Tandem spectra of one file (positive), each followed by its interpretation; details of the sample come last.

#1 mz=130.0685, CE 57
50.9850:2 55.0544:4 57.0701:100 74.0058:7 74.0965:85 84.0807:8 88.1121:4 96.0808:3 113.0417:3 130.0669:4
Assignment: The ion is C6H12NS+. Possibly formed in the source. Eluted at 162 s.
Peak formulas, by exact mass: 55.0544 C4H7+ (loss of C2H5NS); 57.0701 C4H9+ (loss of C2H3NS); 74.0058 C2H4NS+ (loss of C4H8); 84.0807 C5H10N+ (loss of CH2S)

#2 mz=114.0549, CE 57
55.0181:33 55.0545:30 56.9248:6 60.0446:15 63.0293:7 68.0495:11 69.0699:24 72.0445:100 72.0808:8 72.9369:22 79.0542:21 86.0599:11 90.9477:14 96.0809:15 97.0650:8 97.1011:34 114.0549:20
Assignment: The ion is C5H8NO2+. Eluted at 164 s.
Ranked candidates: N-formyl-N-methylprop-2-enamide, C=CC(=O)N(C)C=O as [M+H]+, p=6%; N-Acetyl-beta-alanine, CC(=O)NCCC(=O)O as [M+H-H2O]+, p=5%; N-ethenyl-N-formylacetamide, C=CN(C=O)C(C)=O as [M+H]+, p=3%; Glutarimide, O=C1CCCC(=O)N1 as [M+H]+, p=3%; something else, p=83%
Peak formulas, by exact mass: 55.0181 C3H3O+ (loss of C2H5NO); 55.0545 C4H7+ (loss of CHNO2); 60.0446 C2H6NO+ (loss of C3H2O); 68.0495 C4H6N+ (loss of CH2O2); 72.0445 C3H6NO+ (loss of C2H2O); 86.0599 C4H8NO+ (loss of CO); 114.0549 C5H8NO2+ (precursor)

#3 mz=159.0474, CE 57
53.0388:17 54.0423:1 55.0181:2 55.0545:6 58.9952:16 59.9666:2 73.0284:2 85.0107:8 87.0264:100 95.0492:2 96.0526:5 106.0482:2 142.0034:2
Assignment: The ion is C7H11O2S+. Eluted at 170 s.
Peak formulas, by exact mass: 53.0388 C4H5+; 55.0545 C4H7+; 58.9952 C2H3S+; 85.0107 C4H5S+ (loss of C3H6O2); 87.0264 C4H7S+ (loss of C3H4O2)

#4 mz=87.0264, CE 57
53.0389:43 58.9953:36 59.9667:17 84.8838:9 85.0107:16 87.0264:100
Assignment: The ion is C4H7S+. Eluted at 172 s.
Peak formulas, by exact mass: 53.0389 C4H5+ (loss of H2S); 58.9953 C2H3S+ (loss of C2H4); 87.0264 C4H7S+ (precursor)

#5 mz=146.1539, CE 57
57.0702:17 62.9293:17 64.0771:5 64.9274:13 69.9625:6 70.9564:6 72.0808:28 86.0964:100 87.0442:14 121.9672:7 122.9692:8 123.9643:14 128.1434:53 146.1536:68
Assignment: Ion C8H20NO+, likely [M+H]+ of C8H19NO; structure open. Eluted at 179 s.
Ranked candidates for C8H19NO [M+H]+: N,N-dibutylhydroxylamine, CCCCN(O)CCCC, p=7%; 4-(butylamino)butan-2-ol, CCCCNCCC(C)O, p=5%; something else, p=88%
Peak formulas, by exact mass: 57.0702 C4H9+ (loss of C4H11NO); 72.0808 C4H10N+ (loss of C4H10O); 86.0964 C5H12N+ (loss of C3H8O); 128.1434 C8H18N+ (loss of H2O); 146.1536 C8H20NO+ (precursor)

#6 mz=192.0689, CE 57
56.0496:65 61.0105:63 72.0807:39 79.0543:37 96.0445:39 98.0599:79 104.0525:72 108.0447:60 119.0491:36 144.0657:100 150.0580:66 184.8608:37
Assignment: [M+H]+ of C7H13NO3S. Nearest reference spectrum N-acetyl-dl-methionine, CSCCC(NC(C)=O)C(=O)O; the fit is partial, so an isomer is as likely. Alternative with the same formula: CCCC(=O)NC(CS)C(=O)O. Eluted at 185 s.
Peak formulas, by exact mass: 56.0496 C3H6N+; 61.0105 C2H5S+; 98.0599 C5H8NO+ (loss of C2H6O2S); 104.0525 C4H10NS+ (loss of C3H4O3); 144.0657 C6H10NO3+ (loss of CH4S); 150.0580 C5H12NO2S+ (loss of C2H2O)

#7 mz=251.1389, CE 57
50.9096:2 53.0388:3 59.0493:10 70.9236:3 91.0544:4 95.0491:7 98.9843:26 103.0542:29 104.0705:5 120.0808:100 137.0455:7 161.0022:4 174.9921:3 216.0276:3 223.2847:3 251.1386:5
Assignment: Ion C13H19N2O3+, likely [M+H]+ of C13H18N2O3; structure open. Eluted at 189 s.
Peak formulas, by exact mass: 59.0493 C3H7O+; 95.0491 C6H7O+; 103.0542 C8H7+; 104.0705 C4H10NO2+; 120.0808 C8H10N+; 251.1386 C13H19N2O3+ (precursor)

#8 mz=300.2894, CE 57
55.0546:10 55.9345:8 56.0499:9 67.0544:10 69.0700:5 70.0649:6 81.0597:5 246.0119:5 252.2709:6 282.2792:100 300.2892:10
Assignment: Ion C18H38NO2+, likely [M+H]+ of C18H37NO2; structure open. Eluted at 200 s.
Peak formulas, by exact mass: 55.0546 C4H7+; 56.0499 C3H6N+; 67.0544 C5H7+; 69.0700 C5H9+; 70.0649 C4H8N+; 282.2792 C18H36NO+ (loss of H2O); 300.2892 C18H38NO2+ (precursor)

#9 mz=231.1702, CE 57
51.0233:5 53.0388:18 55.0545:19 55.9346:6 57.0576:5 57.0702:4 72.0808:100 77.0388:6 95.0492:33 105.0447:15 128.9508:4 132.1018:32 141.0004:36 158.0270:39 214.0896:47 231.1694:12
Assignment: Ion C11H23N2O3+, likely [M+H]+ of C11H22N2O3; structure open. Class: Carboxylic acids and derivatives. Eluted at 207 s.
Ranked candidates for C11H22N2O3 [M+H]+: ValylIsoleucine, CCC(C)C(NC(=O)C(N)C(C)C)C(=O)O, p=11%; Valylleucine, CC(C)CC(NC(=O)C(N)C(C)C)C(=O)O, p=9%; something else, p=80%
Peak formulas, by exact mass: 51.0233 C4H3+; 53.0388 C4H5+; 55.0545 C4H7+; 72.0808 C4H10N+; 77.0388 C6H5+; 95.0492 C6H7O+; 105.0447 C6H5N2+; 132.1018 C6H14NO2+ (loss of C5H9NO); 231.1694 C11H23N2O3+ (precursor)

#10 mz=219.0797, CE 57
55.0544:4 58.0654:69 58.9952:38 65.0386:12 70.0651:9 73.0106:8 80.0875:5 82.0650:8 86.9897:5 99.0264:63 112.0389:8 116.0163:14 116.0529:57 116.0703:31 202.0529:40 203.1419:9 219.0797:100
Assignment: Ion C8H15N2O3S+, likely [M+H]+ of C8H14N2O3S; structure open. Eluted at 220 s.
Ranked candidates for C8H14N2O3S [M+H]+: CC1(C)NC(C(=O)NCC(=O)O)CS1 (in silico), p=11%; C=CCSCC(N)C(=O)NCC(=O)O (in silico), p=5%; something else, p=84%
Peak formulas, by exact mass: 55.0544 C4H7+; 58.0654 C3H8N+; 58.9952 C2H3S+; 65.0386 C5H5+; 70.0651 C4H8N+; 73.0106 C3H5S+; 82.0650 C5H8N+; 86.9897 C3H3OS+; 99.0264 C5H7S+; 112.0389 C5H6NO2+; 116.0163 C4H6NOS+; 116.0529 C5H10NS+; 116.0703 C5H10NO2+; 202.0529 C8H12NO3S+ (loss of NH3); 219.0797 C8H15N2O3S+ (precursor)

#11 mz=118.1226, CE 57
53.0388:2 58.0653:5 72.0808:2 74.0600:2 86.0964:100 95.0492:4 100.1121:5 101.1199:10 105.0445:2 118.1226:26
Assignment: The ion is C6H16NO+. Eluted at 222 s.
Ranked candidates for C6H15NO [M+H]+: N,N-diethylethanamine oxide, CC[N+]([O-])(CC)CC, p=11%; something else, p=89%
Peak formulas, by exact mass: 58.0653 C3H8N+ (loss of C3H8O); 86.0964 C5H12N+ (loss of CH4O); 100.1121 C6H14N+ (loss of H2O); 118.1226 C6H16NO+ (precursor)

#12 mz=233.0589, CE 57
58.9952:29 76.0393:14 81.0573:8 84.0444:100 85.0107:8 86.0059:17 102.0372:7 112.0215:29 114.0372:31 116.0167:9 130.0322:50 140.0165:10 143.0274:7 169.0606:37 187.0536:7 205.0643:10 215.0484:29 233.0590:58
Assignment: The ion is C8H13N2O4S+. Eluted at 224 s.
Peak formulas, by exact mass: 58.9952 C2H3S+; 76.0393 C2H6NO2+; 84.0444 C4H6NO+; 85.0107 C4H5S+; 86.0059 C3H4NS+; 102.0372 C4H8NS+; 112.0215 C5H6NS+; 114.0372 C5H8NS+; 116.0167 C4H6NOS+; 130.0322 C5H8NOS+; 140.0165 C6H6NOS+ (loss of C2H7NO3); 143.0274 C5H7N2OS+ (loss of C3H6O3); 169.0606 C7H9N2O3+ (loss of CH4OS); 187.0536 C7H11N2O2S+ (loss of CH2O2); 205.0643 C7H13N2O3S+ (loss of CO); 215.0484 C8H11N2O3S+ (loss of H2O); 233.0590 C8H13N2O4S+ (precursor)

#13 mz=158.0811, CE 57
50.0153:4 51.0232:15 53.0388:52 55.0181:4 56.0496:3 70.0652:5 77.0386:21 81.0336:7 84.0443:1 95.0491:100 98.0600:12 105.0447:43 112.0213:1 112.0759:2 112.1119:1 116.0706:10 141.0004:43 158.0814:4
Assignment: The ion is C7H12NO3+. Eluted at 227 s.
Peak formulas, by exact mass: 51.0232 C4H3+; 53.0388 C4H5+; 55.0181 C3H3O+; 70.0652 C4H8N+ (loss of C3H4O3); 77.0386 C6H5+ (loss of CH7NO3); 81.0336 C5H5O+ (loss of C2H7NO2); 95.0491 C6H7O+ (loss of CH5NO2); 98.0600 C5H8NO+ (loss of C2H4O2); 116.0706 C5H10NO2+ (loss of C2H2O); 158.0814 C7H12NO3+ (precursor)

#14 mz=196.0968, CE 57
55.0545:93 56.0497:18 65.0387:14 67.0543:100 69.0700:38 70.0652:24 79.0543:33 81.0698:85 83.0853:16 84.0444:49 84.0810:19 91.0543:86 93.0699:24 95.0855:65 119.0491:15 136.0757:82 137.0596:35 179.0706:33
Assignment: Ion C10H14NO3+, likely [M+H]+ of C10H13NO3; structure open. Eluted at 230 s.
Peak formulas, by exact mass: 55.0545 C4H7+; 56.0497 C3H6N+; 65.0387 C5H5+; 67.0543 C5H7+; 69.0700 C5H9+; 70.0652 C4H8N+; 79.0543 C6H7+; 81.0698 C6H9+; 83.0853 C6H11+; 84.0444 C4H6NO+; 84.0810 C5H10N+; 91.0543 C7H7+; 93.0699 C7H9+; 95.0855 C7H11+; 119.0491 C8H7O+ (loss of C2H7NO2); 136.0757 C8H10NO+ (loss of C2H4O2); 137.0596 C8H9O2+ (loss of C2H5NO); 179.0706 C10H11O3+ (loss of NH3)

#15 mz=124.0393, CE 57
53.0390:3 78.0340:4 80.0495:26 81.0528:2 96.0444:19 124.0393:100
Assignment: The ion is C6H6NO2+. Eluted at 232 s.
Peak formulas, by exact mass: 53.0390 C4H5+ (loss of C2HNO2); 78.0340 C5H4N+ (loss of CH2O2); 80.0495 C5H6N+ (loss of CO2); 96.0444 C5H6NO+ (loss of CO); 124.0393 C6H6NO2+ (precursor)

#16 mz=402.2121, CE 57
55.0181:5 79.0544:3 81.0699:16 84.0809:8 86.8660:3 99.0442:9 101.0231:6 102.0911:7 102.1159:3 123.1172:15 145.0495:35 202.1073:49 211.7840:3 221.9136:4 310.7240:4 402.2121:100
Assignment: The ion is C19H32NO8+. Class: Carboxylic acids and derivatives. Eluted at 240 s.
Peak formulas, by exact mass: 55.0181 C3H3O+; 79.0544 C6H7+; 81.0699 C6H9+; 84.0809 C5H10N+; 99.0442 C5H7O2+; 101.0231 C4H5O3+; 102.0911 C5H12NO+; 123.1172 C9H15+; 145.0495 C6H9O4+; 202.1073 C9H16NO4+; 402.2121 C19H32NO8+ (precursor)

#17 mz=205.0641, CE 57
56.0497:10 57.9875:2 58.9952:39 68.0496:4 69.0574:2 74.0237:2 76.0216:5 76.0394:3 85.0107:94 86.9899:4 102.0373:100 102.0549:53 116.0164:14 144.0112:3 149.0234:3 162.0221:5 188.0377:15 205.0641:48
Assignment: The ion is C7H13N2O3S+. Eluted at 242 s.
Peak formulas, by exact mass: 56.0497 C3H6N+; 58.9952 C2H3S+; 76.0216 C2H6NS+; 85.0107 C4H5S+; 102.0373 C4H8NS+; 102.0549 C4H8NO2+; 116.0164 C4H6NOS+ (loss of C3H7NO2); 162.0221 C5H8NO3S+ (loss of C2H5N); 188.0377 C7H10NO3S+ (loss of NH3); 205.0641 C7H13N2O3S+ (precursor)

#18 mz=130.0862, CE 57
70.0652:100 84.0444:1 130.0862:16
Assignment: The ion is C6H12NO2+. Eluted at 244 s.
Peak formulas, by exact mass: 70.0652 C4H8N+ (loss of C2H4O2); 130.0862 C6H12NO2+ (precursor)

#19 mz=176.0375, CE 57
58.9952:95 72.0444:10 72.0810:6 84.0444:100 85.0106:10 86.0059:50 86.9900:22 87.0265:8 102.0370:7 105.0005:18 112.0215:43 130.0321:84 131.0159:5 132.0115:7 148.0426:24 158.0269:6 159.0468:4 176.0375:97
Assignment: The ion is C6H10NO3S+. Class: Carboxylic acids and derivatives. Eluted at 246 s.
Ranked candidates for C6H9NO3S [M+H]+: 2-acetyl-1,3-thiazolidine-4-carboxylic acid, CC(=O)C1NC(C(=O)O)CS1, p=27%; O=CCC1NC(C(=O)O)CS1 (in silico), p=3%; something else, p=70%
Peak formulas, by exact mass: 58.9952 C2H3S+; 72.0444 C3H6NO+; 72.0810 C4H10N+; 84.0444 C4H6NO+ (loss of C2H4O2S); 85.0106 C4H5S+ (loss of C2H5NO3); 86.0059 C3H4NS+ (loss of C3H6O3); 86.9900 C3H3OS+ (loss of C3H7NO2); 87.0265 C4H7S+ (loss of C2H3NO3); 102.0370 C4H8NS+ (loss of C2H2O3); 105.0005 C3H5O2S+ (loss of C3H5NO); 112.0215 C5H6NS+ (loss of CH2O2 + H2O); 130.0321 C5H8NOS+ (loss of CH2O2); 131.0159 C5H7O2S+ (loss of CH3NO); 132.0115 C4H6NO2S+ (loss of C2H4O); 148.0426 C5H10NO2S+ (loss of CO); 158.0269 C6H8NO2S+ (loss of H2O); 176.0375 C6H10NO3S+ (precursor)

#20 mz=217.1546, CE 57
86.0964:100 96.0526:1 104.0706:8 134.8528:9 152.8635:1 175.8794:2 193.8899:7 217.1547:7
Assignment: Ion C10H21N2O3+, likely [M+H]+ of C10H20N2O3; structure open. Class: Carboxylic acids and derivatives. Eluted at 248 s.
Ranked candidates for C10H20N2O3 [M+H]+: ethyl 2-[[(2S)-2-amino-4-methylpentanoyl]amino]acetate, CCOC(=O)CNC(=O)C(N)CC(C)C, p=5%; COC(=O)C(C)NC(=O)C(N)CC(C)C, p=3%; 4-[[(2S)-2-amino-4-methylpentanoyl]amino]butanoic acid, CC(C)CC(N)C(=O)NCCCC(=O)O (in silico), p=3%; something else, p=89%
Peak formulas, by exact mass: 86.0964 C5H12N+; 104.0706 C4H10NO2+; 217.1547 C10H21N2O3+ (precursor)

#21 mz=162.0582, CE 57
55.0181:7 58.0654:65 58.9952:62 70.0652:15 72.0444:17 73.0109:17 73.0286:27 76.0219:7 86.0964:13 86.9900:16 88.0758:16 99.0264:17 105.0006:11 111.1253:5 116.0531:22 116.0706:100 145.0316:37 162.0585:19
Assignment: Ion C6H12NO2S+, likely [M+H]+ of C6H11NO2S; structure open. Eluted at 250 s.
Ranked candidates for C6H11NO2S [M+H]+: 2-ethyl-1,3-thiazolidine-4-carboxylic acid, CCC1NC(C(=O)O)CS1, p=33%; CC1(C)NC(C(=O)O)CS1, p=19%; 6-methylthiomorpholine-3-carboxylic acid, CC1CNC(C(=O)O)CS1, p=4%; something else, p=44%
Peak formulas, by exact mass: 55.0181 C3H3O+; 58.0654 C3H8N+; 58.9952 C2H3S+; 70.0652 C4H8N+ (loss of C2H4O2S); 72.0444 C3H6NO+ (loss of C3H6OS); 73.0109 C3H5S+ (loss of C3H7NO2); 73.0286 C3H5O2+ (loss of C3H7NS); 76.0219 C2H6NS+ (loss of C4H6O2); 86.0964 C5H12N+ (loss of CO2S); 86.9900 C3H3OS+ (loss of C3H9NO); 88.0758 C4H10NO+ (loss of C2H2OS); 99.0264 C5H7S+ (loss of CH5NO2); 105.0006 C3H5O2S+ (loss of C3H7N); 116.0531 C5H10NS+ (loss of CH2O2); 116.0706 C5H10NO2+ (loss of CH2S); 145.0316 C6H9O2S+ (loss of NH3); 162.0585 C6H12NO2S+ (precursor)

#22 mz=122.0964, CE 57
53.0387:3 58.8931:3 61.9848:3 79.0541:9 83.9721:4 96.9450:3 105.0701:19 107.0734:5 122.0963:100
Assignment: The ion is C8H12N+. Eluted at 250 s.
Peak formulas, by exact mass: 53.0387 C4H5+ (loss of C4H7N); 79.0541 C6H7+ (loss of C2H5N); 105.0701 C8H9+ (loss of NH3); 122.0963 C8H12N+ (precursor)

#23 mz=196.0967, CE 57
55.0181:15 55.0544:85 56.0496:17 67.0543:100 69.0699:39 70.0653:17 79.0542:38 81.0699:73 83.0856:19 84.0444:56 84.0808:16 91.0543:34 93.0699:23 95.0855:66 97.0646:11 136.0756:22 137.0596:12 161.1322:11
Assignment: Ion C10H14NO3+, likely [M+H]+ of C10H13NO3; structure open. Eluted at 262 s.
Ranked candidates for C10H13NO3 [M+H]+: Tyrosine methyl ester, COC(=O)C(N)Cc1ccc(O)cc1, p=12%; something else, p=88%
Peak formulas, by exact mass: 55.0181 C3H3O+; 55.0544 C4H7+; 56.0496 C3H6N+; 67.0543 C5H7+; 69.0699 C5H9+; 70.0653 C4H8N+; 79.0542 C6H7+; 81.0699 C6H9+; 83.0856 C6H11+; 84.0444 C4H6NO+; 84.0808 C5H10N+; 91.0543 C7H7+; 93.0699 C7H9+; 95.0855 C7H11+; 97.0646 C6H9O+ (loss of C4H5NO2); 136.0756 C8H10NO+ (loss of C2H4O2); 137.0596 C8H9O2+ (loss of C2H5NO)

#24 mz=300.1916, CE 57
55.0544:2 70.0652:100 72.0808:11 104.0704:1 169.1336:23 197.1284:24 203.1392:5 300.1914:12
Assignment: Ion C14H26N3O4+, likely [M+H]+ of C14H25N3O4; structure open. Class: Carboxylic acids and derivatives. Eluted at 271 s.
Peak formulas, by exact mass: 70.0652 C4H8N+; 72.0808 C4H10N+; 169.1336 C9H17N2O+; 197.1284 C10H17N2O2+; 203.1392 C9H19N2O3+ (loss of C5H7NO); 300.1914 C14H26N3O4+ (precursor)

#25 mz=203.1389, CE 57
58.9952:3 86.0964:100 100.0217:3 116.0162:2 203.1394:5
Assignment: The ion is C9H19N2O3+. Class: Carboxylic acids and derivatives. Eluted at 271 s.
Ranked candidates for C9H18N2O3 [M+H]+: Leu-ala, CC(C)CC(N)C(=O)NC(C)C(=O)O, p=24%; Ala-Leu, CC(C)CC(NC(=O)C(C)N)C(=O)O, p=4%; something else, p=72%
Peak formulas, by exact mass: 86.0964 C5H12N+; 203.1394 C9H19N2O3+ (precursor)

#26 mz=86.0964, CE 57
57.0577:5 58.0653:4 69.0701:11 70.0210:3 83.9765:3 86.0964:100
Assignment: The ion is C5H12N+. Eluted at 274 s.
Peak formulas, by exact mass: 58.0653 C3H8N+ (loss of C2H4); 69.0701 C5H9+ (loss of NH3); 86.0964 C5H12N+ (precursor)

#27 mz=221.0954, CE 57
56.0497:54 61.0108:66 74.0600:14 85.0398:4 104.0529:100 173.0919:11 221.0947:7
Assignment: Ion C8H17N2O3S+, likely [M+H]+ of C8H16N2O3S; structure open. Eluted at 276 s.
Ranked candidates for C8H16N2O3S [M+H]+: H-Met-Ala-OH, CSCCC(N)C(=O)NC(C)C(=O)O, p=43%; Alanyl-methionine, CSCCC(NC(=O)C(C)N)C(=O)O, p=21%; something else, p=36%
Peak formulas, by exact mass: 56.0497 C3H6N+; 61.0108 C2H5S+; 74.0600 C3H8NO+; 85.0398 C3H5N2O+; 104.0529 C4H10NS+; 173.0919 C7H13N2O3+ (loss of CH4S); 221.0947 C8H17N2O3S+ (precursor)

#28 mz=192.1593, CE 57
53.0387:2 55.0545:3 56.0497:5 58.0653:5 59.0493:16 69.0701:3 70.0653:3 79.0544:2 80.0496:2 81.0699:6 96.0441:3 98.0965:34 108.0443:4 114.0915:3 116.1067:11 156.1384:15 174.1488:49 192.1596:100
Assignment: C9H21NO3, seen as [M+H]+. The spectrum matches Triisopropanolamine, CC(O)CN(CC(C)O)CC(C)O (MSI level 2). Eluted at 283 s.
Peak formulas, by exact mass: 55.0545 C4H7+; 56.0497 C3H6N+; 58.0653 C3H8N+; 59.0493 C3H7O+; 69.0701 C5H9+; 70.0653 C4H8N+; 79.0544 C6H7+; 81.0699 C6H9+; 98.0965 C6H12N+ (loss of C3H10O3); 114.0915 C6H12NO+ (loss of C3H10O2); 116.1067 C6H14NO+ (loss of C3H8O2); 156.1384 C9H18NO+ (loss of 2 H2O); 174.1488 C9H20NO2+ (loss of H2O); 192.1596 C9H22NO3+ (precursor)

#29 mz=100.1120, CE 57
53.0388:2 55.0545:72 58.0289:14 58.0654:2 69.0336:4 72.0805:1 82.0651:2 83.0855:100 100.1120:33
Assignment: [M+H]+ of Cyclohexylamine (C6H13N); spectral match. NC1CCCCC1. Eluted at 283 s.
Peak formulas, by exact mass: 55.0545 C4H7+ (loss of C2H7N); 83.0855 C6H11+ (loss of NH3); 100.1120 C6H14N+ (precursor)

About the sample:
Source: Homo sapiens
Acquired on: Thermo Q Exactive HF hybrid Orbitrap
Material: A549 cells
Treatment: mock infection (DMEM only)
Time: 4 days
Strain: A549
Sample metadata: genotype: Human
Dataset: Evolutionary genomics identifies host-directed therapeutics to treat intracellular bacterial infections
